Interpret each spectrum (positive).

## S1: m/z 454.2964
89.062 (5), 140.070 (5), 155.022 (4), 211.148 (4), 282.285 (10), 283.287 (6), 284.187 (4), 285.246 (5), 313.213 (5), 313.275 (100, C19H37O3+), 314.283 (43), 315.283 (10), 355.236 (4), 384.095 (4), 396.178 (4), 434.298 (4), 436.286 (14, C21H43NO6P+ (H2O lost)), 454.298 (29, C21H45NO7P+ (precursor))
Assignment: Tentative: LPE 16:0 (C21H44NO7P, [M+H]+). Class: lysophosphatidylethanolamine. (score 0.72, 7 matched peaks). Retention time: 6.0 min.

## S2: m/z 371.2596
157.102 (11, C12H13+), 159.122 (12), 201.127 (7, C14H17O+), 211.135 (8), 235.128 (7), 253.160 (7, C18H21O+), 265.201 (10), 303.758 (8), 317.219 (9), 335.237 (16, C24H31O+ (2 H2O lost)), 336.243 (8), 341.958 (8), 353.204 (10), 353.248 (100, C24H33O2+ (H2O lost)), 354.250 (13), 355.280 (7), 369.353 (13), 371.258 (93, C24H35O3+ (precursor))
Assignment: Ion formula C24H35O3+; adduct and structure open. Retention time: 3.9 min.

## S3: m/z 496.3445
86.099 (4), 104.108 (26, C5H14NO+), 105.112 (3), 125.001 (7), 184.075 (77), 185.080 (7), 186.080 (2), 313.275 (3, C19H37O3+), 478.337 (5), 496.345 (100, C24H51NO7P+ (precursor))
Assignment: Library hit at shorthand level: LPC 16:0 | C24H51NO7P | [M]+. Class: lysophosphatidylcholine. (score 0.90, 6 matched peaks). Retention time: 6.1 min.

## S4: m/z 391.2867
119.086 (8, C9H11+), 133.102 (6, C10H13+), 145.102 (8, C11H13+), 147.116 (8, C11H15+), 159.120 (6), 173.137 (5), 193.124 (6, C12H17O2+), 199.153 (6), 213.166 (14), 227.182 (5), 247.168 (7, C16H23O2+), 337.253 (10, C24H33O+ (3 H2O lost)), 355.266 (100, C24H35O2+ (2 H2O lost)), 356.269 (31), 371.262 (11), 373.276 (30, C24H37O3+ (H2O lost)), 374.277 (7), 391.290 (12)
Assignment: Ion formula C24H39O4+; adduct and structure open. Class: Steroids and steroid derivatives. Retention time: 4.5 min.

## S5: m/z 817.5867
213.165 (3), 227.180 (3), 245.156 (4), 337.255 (4, C24H33O+), 355.266 (100, C24H35O2+), 356.270 (24), 357.272 (4), 373.277 (64, C24H37O3+), 374.281 (19), 391.287 (6, C24H39O4+), 799.573 (7, C48H79O9+ (H2O lost)), 800.578 (5), 817.587 (26, C48H81O10+ (precursor))
Assignment: Ion formula C48H81O10+; adduct and structure open. Class: Steroids and steroid derivatives. Retention time: 4.6 min.

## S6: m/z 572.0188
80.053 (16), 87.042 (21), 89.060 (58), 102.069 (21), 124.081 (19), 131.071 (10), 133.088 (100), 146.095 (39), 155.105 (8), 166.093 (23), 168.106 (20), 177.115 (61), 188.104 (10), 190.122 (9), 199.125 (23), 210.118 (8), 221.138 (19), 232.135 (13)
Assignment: Not annotated. Retention time: 4.3 min.

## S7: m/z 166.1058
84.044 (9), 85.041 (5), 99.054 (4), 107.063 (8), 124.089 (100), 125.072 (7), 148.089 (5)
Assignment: Unassigned. Retention time: 8.5 min.

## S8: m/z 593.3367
124.076 (6, C7H10NO+), 164.072 (5, C9H10NO2+), 180.104 (76), 181.107 (10), 301.157 (11), 303.172 (100), 304.176 (16), 343.168 (25), 344.171 (10), 466.238 (4, C31H32NO3+), 468.249 (19, C26H34N3O5+), 469.254 (7), 591.319 (13), 593.338 (20, C33H45N4O6+ (precursor))
Assignment: C33H45N4O6+; most likely C33H44N4O6 as [M+H]+. No structure assigned. Class: Tetrapyrroles and derivatives. Retention time: 4.7 min.
Chance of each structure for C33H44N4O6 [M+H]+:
  Urobilinogen, CCC1=C(C)C(Cc2[nH]c(Cc3[nH]c(CC4NC(=O)C(C)=C4CC)c(C)c3CCC(=O)O)c(CCC(=O)O)c2C)NC1=O: 0.47
  CCC1=C(C)C(Cc2[nH]c(Cc3[nH]c(CC4NC(=O)C(CC)=C4C)c(C)c3CCC(=O)O)c(CCC(=O)O)c2C)NC1=O: 0.14
  not listed: 0.39

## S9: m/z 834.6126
213.166 (4, C16H21+), 245.157 (5), 355.266 (97, C24H35O2+), 356.270 (25), 373.277 (52), 374.280 (13), 391.288 (4), 426.324 (35, C24H44NO5+), 427.326 (10), 431.280 (100, C26H39O5+), 432.284 (14), 447.244 (4), 449.290 (7, C26H41O6+), 465.256 (7), 632.415 (5, C36H58NO8+), 632.919 (6), 817.587 (17, C48H81O10+ (NH3 lost)), 818.589 (9)
Assignment: Ion formula C48H84NO10+; adduct and structure open. Class: Steroids and steroid derivatives. Retention time: 4.6 min.

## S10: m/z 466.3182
159.118 (11, C12H15+), 171.120 (9), 185.134 (7, C14H17+), 201.169 (7), 209.133 (8, C16H17+), 213.162 (7, C16H21+), 225.168 (5), 241.200 (7), 319.245 (12, C24H31+), 337.253 (24, C24H33O+), 338.261 (6), 412.287 (100, C26H38NO3+ (3 H2O lost)), 413.289 (33), 414.295 (6), 415.324 (10), 430.297 (79, C26H40NO4+ (2 H2O lost)), 431.295 (18), 448.309 (13, C26H42NO5+ (H2O lost))
Assignment: Tentative: glycocholic acid (C26H43NO6, [M+H]+), CC(CCC(=O)NCC(=O)O)C1CCC2C3C(O)CC4CC(O)CCC4(C)C3CC(O)C12C, or a close isomer. Belongs to Steroids and steroid derivatives. Retention time: 4.2 min.

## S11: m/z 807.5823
264.269 (4), 357.283 (25), 358.284 (7), 415.287 (100, C26H39O4+), 416.289 (28), 417.293 (5), 431.253 (4), 433.296 (32), 434.300 (10), 449.263 (7, C27H38NaO4+), 450.263 (3), 807.577 (4, C48H80NaO8+ (precursor))
Assignment: Ion formula C48H80NaO8+; adduct and structure open. Class: Steroids and steroid derivatives. Retention time: 5.2 min.

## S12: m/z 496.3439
86.098 (3), 104.107 (20, C5H14NO+), 125.000 (9, C2H6O4P+), 184.075 (100, C12H10NO+), 185.080 (7), 437.208 (3), 478.320 (3), 496.342 (86, C24H51NO7P+ (precursor))
Assignment: Ion formula C24H51NO7P+; adduct and structure open. Class: Glycerophospholipids. Retention time: 6.1 min.

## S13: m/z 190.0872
104.044 (9), 115.992 (4), 127.026 (6), 130.041 (5), 130.065 (100, C9H8N+ (C2H4O2 lost)), 131.073 (10), 131.972 (4), 135.945 (4), 139.966 (4), 145.047 (8), 159.006 (5), 165.997 (6), 166.951 (5), 167.981 (5), 172.032 (4), 172.076 (19, C11H10NO+ (H2O lost)), 190.088 (90, C11H12NO2+ (precursor))
Assignment: C11H12NO2+; most likely C11H11NO2 as [M+H]+. No structure assigned. Class: Indoles and derivatives. Retention time: 3.3 min.
Chance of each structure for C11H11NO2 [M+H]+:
  Indole-3-propionic acid, O=C(O)CCc1c[nH]c2ccccc12: 0.23
  not listed: 0.77

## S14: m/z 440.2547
119.049 (6, C8H7O+), 125.991 (3), 147.044 (15, C9H7O2+), 148.043 (3), 188.110 (3), 206.119 (35, C12H16NO2+), 207.120 (9), 215.953 (3), 218.116 (3), 223.146 (4, C12H19N2O2+), 277.189 (18), 278.198 (7), 294.172 (5), 294.218 (35, C16H28N3O2+), 295.228 (5), 405.206 (5), 418.812 (3), 440.257 (100, C25H34N3O4+ (precursor))
Assignment: C25H34N3O4+; most likely C25H33N3O4 as [M+H]+. No structure assigned. Class: Cinnamic acids and derivatives. Retention time: 2.5 min.
Chance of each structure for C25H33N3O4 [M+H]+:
  NCCCCN(CCCNC(=O)CCc1ccc(O)cc1)C(=O)C=Cc1ccc(O)cc1 (in silico): 0.13
  O=C(C=Cc1ccc(O)cc1)NCCCCNCCCNC(=O)CCc1ccc(O)cc1 (in silico): 0.09
  not listed: 0.78

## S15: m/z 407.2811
145.101 (5, C11H13+), 147.118 (4, C11H15+), 159.120 (4), 197.135 (6), 199.150 (5), 213.165 (12, C16H21+), 243.140 (16), 245.153 (6, C16H21O2+), 307.244 (19, C23H31+), 335.238 (16, C24H31O+ (H8O4 lost)), 336.242 (4), 353.250 (100, C24H33O2+ (3 H2O lost)), 354.253 (28), 371.260 (47, C24H35O3+ (2 H2O lost)), 372.264 (10), 389.270 (55, C24H37O4+ (H2O lost)), 390.275 (16), 407.283 (20, C24H39O5+ (precursor))
Assignment: Formula C24H38O5, ion [M+H]+. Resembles 3-alpha-7-beta-12-keto (CC(CCC(=O)O)C1CCC2C3C(O)CC4CC(O)CCC4(C)C3CC(=O)C12C) but not peak for peak; possibly an isomer. Class: Lipids and lipid-like molecules > Steroids and steroid derivatives. Retention time: 4.3 min.

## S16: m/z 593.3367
124.077 (6, C7H10NO+), 164.072 (5, C9H10NO2+), 180.104 (72), 181.106 (9), 301.158 (7, C22H21O+), 303.173 (100), 304.175 (21), 343.168 (13), 344.173 (8), 468.253 (17), 469.255 (6), 591.322 (4), 593.337 (27, C33H45N4O6+ (precursor))
Assignment: C33H45N4O6+; most likely C33H44N4O6 as [M+H]+. No structure assigned. Class: Tetrapyrroles and derivatives. Retention time: 4.7 min.
Chance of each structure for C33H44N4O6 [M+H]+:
  Urobilinogen, CCC1=C(C)C(Cc2[nH]c(Cc3[nH]c(CC4NC(=O)C(C)=C4CC)c(C)c3CCC(=O)O)c(CCC(=O)O)c2C)NC1=O: 0.47
  CCC1=C(C)C(Cc2[nH]c(Cc3[nH]c(CC4NC(=O)C(CC)=C4C)c(C)c3CCC(=O)O)c(CCC(=O)O)c2C)NC1=O: 0.14
  not listed: 0.39

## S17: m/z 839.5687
355.266 (14, C24H35O2+), 356.269 (9), 373.276 (6, C24H37O3+), 374.278 (4), 427.327 (3), 431.280 (100), 432.283 (26), 433.287 (4), 449.289 (8), 465.258 (3), 632.416 (4), 632.920 (3), 839.568 (23, C48H80NaO10+ (precursor))
Assignment: Ion formula C48H80NaO10+; adduct and structure open. Class: Steroids and steroid derivatives. Retention time: 4.5 min.

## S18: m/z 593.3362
124.076 (6, C7H10NO+), 164.072 (5), 180.104 (76), 181.107 (9), 301.158 (8, C22H21O+), 303.173 (100), 304.177 (18), 343.168 (17), 344.175 (10, C22H22N3O+), 468.253 (19), 469.253 (6), 591.320 (6), 593.337 (24, C33H45N4O6+ (precursor))
Assignment: C33H45N4O6+; most likely C33H44N4O6 as [M+H]+. No structure assigned. Class: Tetrapyrroles and derivatives. Retention time: 4.7 min.
Chance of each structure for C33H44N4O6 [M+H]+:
  Urobilinogen, CCC1=C(C)C(Cc2[nH]c(Cc3[nH]c(CC4NC(=O)C(C)=C4CC)c(C)c3CCC(=O)O)c(CCC(=O)O)c2C)NC1=O: 0.47
  CCC1=C(C)C(Cc2[nH]c(Cc3[nH]c(CC4NC(=O)C(CC)=C4C)c(C)c3CCC(=O)O)c(CCC(=O)O)c2C)NC1=O: 0.14
  not listed: 0.39

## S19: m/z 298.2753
83.051 (8), 95.089 (9), 97.101 (8, C7H13+), 154.096 (10), 182.994 (13), 223.095 (10), 235.075 (10), 241.143 (8), 250.942 (20), 262.235 (9), 268.175 (8), 270.973 (9), 279.242 (23), 280.263 (100, C18H34NO+ (H2O lost)), 281.229 (8), 281.248 (8, C18H33O2+ (NH3 lost)), 281.273 (26), 282.288 (9)
Assignment: Ion formula C18H36NO2+; adduct and structure open. Retention time: 5.1 min.

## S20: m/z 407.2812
159.118 (5, C12H15+), 197.132 (6, C15H17+), 199.148 (7, C15H19+), 213.165 (11, C16H21+), 243.140 (13), 245.154 (5, C16H21O2+), 271.169 (6), 307.244 (22, C23H31+), 308.246 (5), 325.253 (5, C23H33O+ (CH6O4 lost)), 335.240 (12), 353.249 (100, C24H33O2+ (3 H2O lost)), 354.252 (20), 371.259 (40, C24H35O3+ (2 H2O lost)), 372.265 (7), 389.270 (53, C24H37O4+ (H2O lost)), 390.274 (13), 407.282 (22, C24H39O5+ (precursor))
Assignment: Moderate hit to 3-alpha-7-beta-12-keto, CC(CCC(=O)O)C1CCC2C3C(O)CC4CC(O)CCC4(C)C3CC(=O)C12C; C24H38O5 as [M+H]+. The formula is firmer than the structure. Belongs to Lipids and lipid-like molecules / Steroids and steroid derivatives. Retention time: 4.3 min.

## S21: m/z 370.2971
85.029 (29, C4H5O2+), 89.058 (6), 93.068 (7), 95.091 (6), 121.109 (6), 137.042 (6), 144.992 (6), 163.148 (7, C12H19+), 169.034 (7), 203.180 (6, C15H23+), 209.191 (9, C14H25O+), 269.136 (6), 303.186 (6), 311.222 (11, C18H31O4+ (C3H9N lost)), 317.183 (6), 353.289 (7), 368.286 (17), 370.297 (100, C21H40NO4+ (precursor))
Assignment: acylcarnitine; CAR 14:1; C21H39NO4; [M+H]+. Retention time: 5.3 min.

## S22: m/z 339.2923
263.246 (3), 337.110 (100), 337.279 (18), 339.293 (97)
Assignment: No confident match or formula. Retention time: 7.4 min.

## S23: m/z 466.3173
157.103 (7), 159.120 (8), 194.112 (8), 209.131 (14, C16H17+), 211.152 (8), 239.174 (9), 295.244 (7), 319.245 (22), 337.253 (28, C24H33O+), 338.261 (12), 412.288 (100, C26H38NO3+ (3 H2O lost)), 413.292 (27), 415.320 (17), 430.297 (72, C26H40NO4+ (2 H2O lost)), 431.295 (15), 448.306 (17, C26H42NO5+ (H2O lost)), 449.312 (12), 466.321 (18, C26H44NO6+ (precursor))
Assignment: Level 3: C26H43NO6 | [M+H]+ | glycocholic acid or isomer | CC(CCC(=O)NCC(=O)O)C1CCC2C3C(O)CC4CC(O)CCC4(C)C3CC(O)C12C. Class: Steroids and steroid derivatives. Retention time: 4.2 min.

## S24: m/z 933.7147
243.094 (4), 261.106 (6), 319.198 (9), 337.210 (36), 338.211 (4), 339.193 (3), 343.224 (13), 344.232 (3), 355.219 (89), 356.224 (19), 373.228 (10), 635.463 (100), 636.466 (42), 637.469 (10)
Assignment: No confident match or formula. Retention time: 6.0 min.

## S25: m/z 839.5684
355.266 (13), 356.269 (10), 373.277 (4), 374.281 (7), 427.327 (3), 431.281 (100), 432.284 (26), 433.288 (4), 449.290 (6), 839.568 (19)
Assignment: Ion formula C48H80NaO10+; adduct and structure open. Class: Steroids and steroid derivatives. Retention time: 4.6 min.

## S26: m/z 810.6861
184.080 (5), 252.272 (22), 264.198 (3), 264.271 (100, C18H34N+), 265.275 (34), 282.279 (14, C18H36NO+), 508.318 (3), 612.620 (8), 630.625 (32), 631.633 (9), 632.642 (4), 648.632 (6, C42H82NO3+), 792.671 (22, C48H90NO7+ (H2O lost)), 793.679 (15), 794.702 (6), 806.643 (6), 807.658 (8), 808.668 (4)
Assignment: [M+H]+ of HexCer 18:1;O2/24:1, C48H91NO8 (rule-based lipid annotation). Retention time: 6.5 min.

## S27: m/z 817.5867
213.165 (4, C16H21+), 245.156 (4), 337.255 (4), 355.266 (100, C24H35O2+), 356.269 (23), 357.272 (3), 373.276 (67, C24H37O3+), 374.280 (17), 391.287 (6, C24H39O4+), 799.576 (9, C48H79O9+ (H2O lost)), 800.579 (5), 817.587 (30, C48H81O10+ (precursor))
Assignment: Ion formula C48H81O10+; adduct and structure open. Class: Steroids and steroid derivatives. Retention time: 4.5 min.

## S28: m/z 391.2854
145.101 (23, C11H13+), 147.122 (18), 181.104 (12), 187.156 (12), 189.117 (17), 213.165 (17, C16H21+), 215.179 (12, C16H23+), 253.197 (12), 273.187 (12, C18H25O2+), 302.217 (16), 353.250 (23), 355.163 (12), 355.264 (100, C24H35O2+ (2 H2O lost)), 356.269 (29), 371.260 (12), 373.272 (19, C24H37O3+ (H2O lost)), 374.284 (19), 389.274 (32)
Assignment: Ion formula C24H39O4+; adduct and structure open. Class: Steroids and steroid derivatives. Retention time: 3.9 min.

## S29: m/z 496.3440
86.097 (2, C5H12N+), 104.107 (19, C5H14NO+), 125.000 (4, C2H6O4P+), 184.075 (52, C12H10NO+), 185.078 (4), 313.277 (3), 478.334 (4), 496.344 (100, C24H51NO7P+ (precursor))
Assignment: C24H50NO7P, seen as [M+H]+: LPC 16:0. (lysophosphatidylcholine). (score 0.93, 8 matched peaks). Retention time: 6.2 min.

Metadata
Sample origin: Homo sapiens
MS platform: impact
Time: day 6
Extract: ethanol-water (9:1)
Material: feces
Method: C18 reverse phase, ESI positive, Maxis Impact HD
Clinical group: healthy
Title: Malawi Legume Study
